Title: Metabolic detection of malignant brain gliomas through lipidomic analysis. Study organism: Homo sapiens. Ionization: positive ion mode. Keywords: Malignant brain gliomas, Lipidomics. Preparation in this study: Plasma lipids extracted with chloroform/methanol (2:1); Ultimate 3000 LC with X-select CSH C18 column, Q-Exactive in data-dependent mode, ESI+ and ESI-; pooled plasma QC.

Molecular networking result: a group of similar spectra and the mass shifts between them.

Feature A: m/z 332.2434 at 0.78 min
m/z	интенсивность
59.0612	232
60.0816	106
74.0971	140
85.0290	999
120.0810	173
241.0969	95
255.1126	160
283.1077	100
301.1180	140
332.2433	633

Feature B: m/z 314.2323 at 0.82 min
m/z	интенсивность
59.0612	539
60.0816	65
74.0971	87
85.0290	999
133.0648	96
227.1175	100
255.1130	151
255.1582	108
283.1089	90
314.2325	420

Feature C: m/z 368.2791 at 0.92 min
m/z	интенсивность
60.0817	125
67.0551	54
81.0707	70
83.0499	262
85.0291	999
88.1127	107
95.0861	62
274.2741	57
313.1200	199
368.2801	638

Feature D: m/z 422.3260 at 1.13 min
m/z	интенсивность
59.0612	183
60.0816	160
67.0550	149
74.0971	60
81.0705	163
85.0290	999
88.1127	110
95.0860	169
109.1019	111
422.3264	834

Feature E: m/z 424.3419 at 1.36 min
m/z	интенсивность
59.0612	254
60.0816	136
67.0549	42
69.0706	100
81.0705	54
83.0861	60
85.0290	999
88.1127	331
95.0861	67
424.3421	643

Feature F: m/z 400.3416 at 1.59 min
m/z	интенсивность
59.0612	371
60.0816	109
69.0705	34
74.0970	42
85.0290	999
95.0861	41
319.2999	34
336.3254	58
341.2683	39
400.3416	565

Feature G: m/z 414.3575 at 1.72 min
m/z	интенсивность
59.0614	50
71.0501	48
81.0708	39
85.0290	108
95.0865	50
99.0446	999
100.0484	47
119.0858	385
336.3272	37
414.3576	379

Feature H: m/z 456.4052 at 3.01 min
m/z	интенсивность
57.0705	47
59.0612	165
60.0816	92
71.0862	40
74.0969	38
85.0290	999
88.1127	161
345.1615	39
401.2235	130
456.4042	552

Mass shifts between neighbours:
H = F +C4H8 (56.0637)
E = F +C2 (24.0003)
F = B +C6H14 (86.1092)
G = F +CH2 (14.0159)
E = D +H2 (2.0158)
E = C +C4H8 (56.0627)
A = B +H2O (18.0111)

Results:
F: Main product ions: 85.0290 C4H5O2+, 60.0816 C3H10N+. CAR 16:0, C23H45NO4, [M+H]+; acylcarnitine by its class-specific fragments. Branching and the place of the chain on the backbone are not determined.
H: Fragments are those of a acylcarnitine. Mass fits CAR 20:0, C27H53NO4, as [M+H]+. The spectrum gives chain length, not branching or attachment site.
E: Fragment formulas: 88.1127 C5H14N+, 85.0290 C4H5O2+. Composition C25H46NO4+; not identified further. Likely class: Fatty Acyls. (p = 1.00)
B: [M+H]+ of CAR 10:1, C17H31NO4 (rule-based lipid annotation).
G: Assigned ions: 119.0858 C9H11+, 99.0446 C5H7O2+, 95.0865 C7H11+, 85.0290 C4H5O2+, 71.0501 C4H7O+. Composition C24H48NO4+; not identified further. (p = 0.97)
D: Composition C25H44NO4+; not identified further. Likely class: Fatty Acyls. (p = 1.00)
C: Fragment formulas: 85.0291 C4H5O2+, 83.0499 C5H7O+, 60.0817 C3H10N+. Composition C21H38NO4+; not identified further. Likely class: Fatty Acyls. (p = 0.99)
A: CAR 10:0;O, C17H33NO5, [M+H]+; acylcarnitine by its class-specific fragments.
